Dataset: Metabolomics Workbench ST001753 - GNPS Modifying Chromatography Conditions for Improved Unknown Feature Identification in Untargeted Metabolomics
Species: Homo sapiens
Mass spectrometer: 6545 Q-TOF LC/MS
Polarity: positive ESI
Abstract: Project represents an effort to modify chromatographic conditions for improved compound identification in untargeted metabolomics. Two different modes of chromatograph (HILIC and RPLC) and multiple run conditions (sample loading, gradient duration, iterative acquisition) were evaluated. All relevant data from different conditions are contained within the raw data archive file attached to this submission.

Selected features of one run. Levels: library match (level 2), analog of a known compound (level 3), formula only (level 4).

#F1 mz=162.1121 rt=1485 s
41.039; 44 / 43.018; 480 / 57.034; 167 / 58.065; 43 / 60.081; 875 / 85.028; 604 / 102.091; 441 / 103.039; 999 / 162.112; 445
Ion formula C7H16NO3+; adduct and structure open. Likely class: Organonitrogen compounds. Confidence 1.00.
Assigned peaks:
- 41.039: C3H5+
- 43.018: C2H3O+
- 57.034: C3H5O+
- 58.065: C3H8N+
- 60.081: C3H10N+
- 85.028: C4H5O2+ loss of C3H11NO
- 102.091: C5H12NO+ loss of C2H4O2
- 103.039: C4H7O3+ loss of C3H9N
- 162.112: precursor

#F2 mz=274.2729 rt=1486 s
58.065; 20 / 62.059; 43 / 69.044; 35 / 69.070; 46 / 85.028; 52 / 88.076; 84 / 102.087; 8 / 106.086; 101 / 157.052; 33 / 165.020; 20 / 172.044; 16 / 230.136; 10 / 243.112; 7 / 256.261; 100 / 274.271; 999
C16H36NO2+; most likely C16H35NO2 as [M+H]+. No structure assigned. Confidence 0.86.
Ranked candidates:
- Lauryldiethanolamine, CCCCCCCCCCCCN(CCO)CCO as [M+H]+ 23%
- Palmitic acid, CCCCCCCCCCCCCCCC(=O)O as [M+NH4]+ 11%
- something else 66%
Assigned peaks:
- 58.065: C3H8N+
- 62.059: C2H8NO+
- 69.070: C5H9+
- 88.076: C4H10NO+
- 106.086: C4H12NO2+
- 256.261: C16H34NO+ loss of H2O
- 274.271: precursor

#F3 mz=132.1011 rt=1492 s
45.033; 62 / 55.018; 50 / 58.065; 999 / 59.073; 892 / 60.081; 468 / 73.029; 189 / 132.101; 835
Ion formula C6H14NO2+; adduct and structure open. Confidence 1.00.
Ranked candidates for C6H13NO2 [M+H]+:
- Beta-alanine betaine, C[N+](C)(C)CCC(=O)[O-] 45%
- something else 55%
Assigned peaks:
- 45.033: C2H5O+ loss of C4H9NO
- 55.018: C3H3O+ loss of C3H11NO
- 58.065: C3H8N+ loss of C3H6O2
- 60.081: C3H10N+ loss of C3H4O2
- 73.029: C3H5O2+ loss of C3H9N
- 132.101: precursor

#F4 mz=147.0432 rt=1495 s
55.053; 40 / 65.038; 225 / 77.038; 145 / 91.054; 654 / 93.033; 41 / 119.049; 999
Ion formula C9H7O2+; adduct and structure open. Confidence 1.00.
Assigned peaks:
- 65.038: C5H5+ loss of C4H2O2
- 77.038: C6H5+ loss of C3H2O2
- 91.054: C7H7+ loss of C2O2
- 93.033: C6H5O+ loss of C3H2O
- 119.049: C8H7O+ loss of CO

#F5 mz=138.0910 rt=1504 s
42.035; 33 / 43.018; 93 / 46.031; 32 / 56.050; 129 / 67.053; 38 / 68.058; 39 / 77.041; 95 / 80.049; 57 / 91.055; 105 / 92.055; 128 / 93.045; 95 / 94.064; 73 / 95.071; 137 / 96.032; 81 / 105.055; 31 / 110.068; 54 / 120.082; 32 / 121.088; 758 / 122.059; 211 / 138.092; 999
Ion formula C8H12NO+; adduct and structure open. Confidence 0.99.
Ranked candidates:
- 2,4,6-Trimethylpyridine 1-oxide, Cc1cc(C)[n+]([O-])c(C)c1 as [M+H]+ 17%
- 1-hydroxy-3,4,5-trimethylpyridin-1-ium, Cc1c[n+](O)cc(C)c1C as [M]+ 9%
- 1-hydroxy-2,3,4-trimethylpyridin-1-ium, Cc1cc[n+](O)c(C)c1C as [M]+ 9%
- 1-hydroxy-2,3,6-trimethylpyridin-1-ium, Cc1ccc(C)[n+](O)c1C as [M]+ 8%
- 2,4,5-trimethyl-1-oxidopyridin-1-ium, Cc1cc(C)[n+]([O-])cc1C as [M+H]+ 4%
- something else 53%
Assigned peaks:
- 42.035: C2H4N+ loss of C6H8O
- 43.018: C2H3O+ loss of C6H9N
- 56.050: C3H6N+ loss of C5H6O
- 67.053: C5H7+ loss of C3H5NO
- 80.049: C5H6N+ loss of C3H6O
- 91.055: C7H7+ loss of CH5NO
- 94.064: C6H8N+ loss of C2H4O
- 122.059: C7H8NO+ loss of CH4
- 138.092: precursor

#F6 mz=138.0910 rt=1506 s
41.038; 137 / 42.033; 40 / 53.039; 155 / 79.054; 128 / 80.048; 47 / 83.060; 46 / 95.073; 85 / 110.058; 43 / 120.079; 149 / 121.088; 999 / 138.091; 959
Ion formula C8H12NO+; adduct and structure open. Confidence 1.00.
Ranked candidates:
- 2,4,6-Trimethylpyridine 1-oxide, Cc1cc(C)[n+]([O-])c(C)c1 as [M+H]+ 9%
- 1-hydroxy-2,4,5-trimethylpyridin-1-ium, Cc1cc(C)[n+](O)cc1C as [M]+ 5%
- 1-hydroxy-3,4,5-trimethylpyridin-1-ium, Cc1c[n+](O)cc(C)c1C as [M]+ 5%
- something else 81%
Assigned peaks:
- 41.038: C3H5+ loss of C5H7NO
- 42.033: C2H4N+ loss of C6H8O
- 53.039: C4H5+ loss of C4H7NO
- 79.054: C6H7+ loss of C2H5NO
- 138.091: precursor

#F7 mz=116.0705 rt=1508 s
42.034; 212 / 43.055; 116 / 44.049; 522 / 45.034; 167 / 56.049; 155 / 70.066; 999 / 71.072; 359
Ion formula C5H10NO2+; adduct and structure open. Confidence 1.00.
Assigned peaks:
- 42.034: C2H4N+ loss of C3H6O2
- 43.055: C3H7+ loss of C2H3NO2
- 44.049: C2H6N+ loss of C3H4O2
- 45.034: C2H5O+ loss of C3H5NO
- 56.049: C3H6N+ loss of C2H4O2
- 70.066: C4H8N+ loss of CH2O2

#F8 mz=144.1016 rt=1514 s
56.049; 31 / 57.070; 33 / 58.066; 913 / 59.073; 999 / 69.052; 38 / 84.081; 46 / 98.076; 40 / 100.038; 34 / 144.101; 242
Ion formula C7H14NO2+; adduct and structure open. Confidence 1.00.
Ranked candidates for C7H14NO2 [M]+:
- trimethyl-(2-oxooxolan-3-yl)azanium, C[N+](C)(C)C1CCOC1=O 15%
- 4-(trimethylammonio)but-2-enoate, C[N+](C)(C)CC=CC(=O)O 7%
- something else 78%
Assigned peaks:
- 58.066: C3H8N+ loss of C4H6O2
- 84.081: C5H10N+ loss of C2H4O2
- 144.101: precursor

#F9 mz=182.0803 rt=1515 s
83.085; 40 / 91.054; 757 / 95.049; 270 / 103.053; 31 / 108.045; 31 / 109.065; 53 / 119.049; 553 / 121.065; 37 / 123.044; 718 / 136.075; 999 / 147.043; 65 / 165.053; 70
C9H11NO3, seen as [M+H]+. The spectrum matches Tyrosine, NC(Cc1ccc(O)cc1)C(=O)O (MSI level 2).
Assigned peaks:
- 91.054: C7H7+ benzyl/tropylium
- 95.049: C6H7O+ (piece *c1ccc(O)cc1)
- 109.065: C7H9O+ (piece *Cc1ccc(O)cc1)
- 119.049: C8H7O+ loss of CH5NO2
- 121.065: C8H9O+ loss of CH3NO2
- 123.044: C7H7O2+ loss of C2H5NO
- 136.075: C8H10NO+ tyrosine immonium
- 165.053: C9H9O3+ loss of NH3

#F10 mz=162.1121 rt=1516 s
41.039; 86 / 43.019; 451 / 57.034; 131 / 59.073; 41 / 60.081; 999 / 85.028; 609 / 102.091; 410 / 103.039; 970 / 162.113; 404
Ion formula C7H16NO3+; adduct and structure open. Likely class: Organonitrogen compounds. Confidence 1.00.
Assigned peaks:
- 41.039: C3H5+
- 43.019: C2H3O+
- 57.034: C3H5O+
- 60.081: C3H10N+
- 85.028: C4H5O2+ loss of C3H11NO
- 102.091: C5H12NO+ loss of C2H4O2
- 103.039: C4H7O3+ loss of C3H9N
- 162.113: precursor

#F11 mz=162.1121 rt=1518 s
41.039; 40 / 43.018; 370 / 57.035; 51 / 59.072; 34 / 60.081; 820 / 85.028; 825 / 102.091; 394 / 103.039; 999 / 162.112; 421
Ion formula C7H16NO3+; adduct and structure open. Likely class: Organonitrogen compounds. Confidence 1.00.
Assigned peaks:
- 43.018: C2H3O+
- 57.035: C3H5O+
- 60.081: C3H10N+
- 85.028: C4H5O2+ loss of C3H11NO
- 102.091: C5H12NO+ loss of C2H4O2
- 103.039: C4H7O3+ loss of C3H9N
- 162.112: precursor

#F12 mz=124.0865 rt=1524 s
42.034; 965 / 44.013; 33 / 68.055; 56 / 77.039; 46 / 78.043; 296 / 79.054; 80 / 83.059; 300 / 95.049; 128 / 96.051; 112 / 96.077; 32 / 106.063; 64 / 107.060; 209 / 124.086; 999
Ion formula C6H10N3+; adduct and structure open. Confidence 1.00.
Assigned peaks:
- 42.034: C2H4N+ loss of C4H6N2
- 83.059: C4H7N2+ loss of C2H3N
- 107.060: C6H7N2+ loss of NH3
- 124.086: precursor

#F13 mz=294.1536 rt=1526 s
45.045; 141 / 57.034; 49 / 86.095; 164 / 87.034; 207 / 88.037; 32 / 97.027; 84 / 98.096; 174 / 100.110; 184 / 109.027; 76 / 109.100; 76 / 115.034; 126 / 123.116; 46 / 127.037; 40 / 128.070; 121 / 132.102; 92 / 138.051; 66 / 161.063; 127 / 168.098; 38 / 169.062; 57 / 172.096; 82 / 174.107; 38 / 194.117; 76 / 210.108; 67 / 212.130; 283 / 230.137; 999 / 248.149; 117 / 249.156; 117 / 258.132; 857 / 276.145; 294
C12H24NO7+; most likely C12H23NO7 as [M+H]+. No structure assigned. Confidence 1.00.
Ranked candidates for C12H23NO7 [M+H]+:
- CC(C)CC(NC(C=O)C(O)C(O)C(O)CO)C(=O)O 9%
- CC(C)CC(NCC(=O)C(O)C(O)C(O)CO)C(=O)O 6%
- something else 85%
Assigned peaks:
- 57.034: C3H5O+
- 86.095: C5H12N+
- 98.096: C6H12N+
- 109.100: C8H13+
- 123.116: C9H15+
- 128.070: C6H10NO2+
- 132.102: C6H14NO2+
- 172.096: C8H14NO3+
- 194.117: C11H16NO2+
- 230.137: C11H20NO4+ loss of CH2O2 + H2O
- 248.149: C11H22NO5+ loss of CH2O2
- 258.132: C12H20NO5+ loss of 2 H2O
- 276.145: C12H22NO6+ loss of H2O

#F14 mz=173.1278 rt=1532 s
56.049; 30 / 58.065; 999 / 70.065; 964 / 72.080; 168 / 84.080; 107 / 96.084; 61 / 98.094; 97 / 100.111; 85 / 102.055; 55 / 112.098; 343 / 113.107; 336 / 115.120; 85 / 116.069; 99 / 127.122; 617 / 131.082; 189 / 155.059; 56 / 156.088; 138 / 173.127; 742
C8H17N2O2+; most likely C8H16N2O2 as [M+H]+. No structure assigned. Likely class: Carboxylic acids and derivatives. Confidence 0.98.
Ranked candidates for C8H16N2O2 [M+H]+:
- 2-(3,4-dimethylpiperazin-1-yl)acetic acid, CC1CN(CC(=O)O)CCN1C 10%
- something else 90%
Assigned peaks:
- 58.065: C3H8N+
- 70.065: C4H8N+
- 72.080: C4H10N+
- 84.080: C5H10N+ loss of C3H7NO2
- 100.111: C6H14N+ loss of C2H3NO2
- 102.055: C4H8NO2+ loss of C4H9N
- 113.107: C6H13N2+ loss of C2H4O2
- 116.069: C5H10NO2+ loss of C3H7N
- 127.122: C7H15N2+ loss of CH2O2
- 131.082: C5H11N2O2+ loss of C3H6
- 173.127: precursor

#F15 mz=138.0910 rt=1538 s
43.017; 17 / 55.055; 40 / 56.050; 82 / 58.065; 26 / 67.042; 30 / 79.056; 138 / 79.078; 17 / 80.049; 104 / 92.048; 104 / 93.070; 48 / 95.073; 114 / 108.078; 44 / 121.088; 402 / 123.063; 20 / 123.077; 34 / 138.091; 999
Ion formula C8H12NO+; adduct and structure open. Confidence 0.99.
Ranked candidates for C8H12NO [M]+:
- 1-hydroxy-2,3,4-trimethylpyridin-1-ium, Cc1cc[n+](O)c(C)c1C 15%
- 1-hydroxy-2,4,6-trimethylpyridin-1-ium, Cc1cc(C)[n+](O)c(C)c1 10%
- 1-hydroxy-2,3,6-trimethylpyridin-1-ium, Cc1ccc(C)[n+](O)c1C 10%
- 1-hydroxy-3,4,5-trimethylpyridin-1-ium, Cc1c[n+](O)cc(C)c1C 8%
- 1-hydroxy-2,4,5-trimethylpyridin-1-ium, Cc1cc(C)[n+](O)cc1C 6%
- something else 51%
Assigned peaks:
- 43.017: C2H3O+ loss of C6H9N
- 55.055: C4H7+ loss of C4H5NO
- 56.050: C3H6N+ loss of C5H6O
- 58.065: C3H8N+ loss of C5H4O
- 80.049: C5H6N+ loss of C3H6O
- 92.048: C6H6N+ loss of C2H6O
- 93.070: C7H9+ loss of CH3NO
- 138.091: precursor

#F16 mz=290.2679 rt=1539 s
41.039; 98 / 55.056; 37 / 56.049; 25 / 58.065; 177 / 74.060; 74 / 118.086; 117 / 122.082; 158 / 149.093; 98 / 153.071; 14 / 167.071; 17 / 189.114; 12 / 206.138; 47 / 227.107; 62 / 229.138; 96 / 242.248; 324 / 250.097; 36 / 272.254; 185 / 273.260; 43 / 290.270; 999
Ion formula C16H36NO3+; adduct and structure open. Confidence 0.93.
Assigned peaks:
- 41.039: C3H5+
- 56.049: C3H6N+
- 58.065: C3H8N+
- 74.060: C3H8NO+
- 118.086: C5H12NO2+
- 122.082: C4H12NO3+
- 242.248: C15H32NO+ loss of CH4O2
- 290.270: precursor

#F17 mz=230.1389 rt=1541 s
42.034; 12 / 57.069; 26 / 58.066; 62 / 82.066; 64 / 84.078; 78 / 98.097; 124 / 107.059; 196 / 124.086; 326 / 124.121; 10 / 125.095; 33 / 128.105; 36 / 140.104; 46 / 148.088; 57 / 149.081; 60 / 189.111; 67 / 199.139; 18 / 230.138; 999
Ion formula C12H16N5+; adduct and structure open. Likely class: Diazines. Confidence 0.94.
Assigned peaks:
- 57.069: C4H9+
- 58.066: C3H8N+
- 82.066: C5H8N+
- 98.097: C6H12N+
- 107.059: C6H7N2+
- 124.086: C6H10N3+
- 148.088: C8H10N3+ loss of C4H6N2
- 149.081: C7H9N4+ loss of C5H7N
- 230.138: precursor

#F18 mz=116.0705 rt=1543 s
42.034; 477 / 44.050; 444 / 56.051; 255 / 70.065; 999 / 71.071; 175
Ion formula C5H10NO2+; adduct and structure open. Confidence 1.00.
Assigned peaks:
- 42.034: C2H4N+ loss of C3H6O2
- 44.050: C2H6N+ loss of C3H4O2
- 56.051: C3H6N+ loss of C2H4O2
- 70.065: C4H8N+ loss of CH2O2
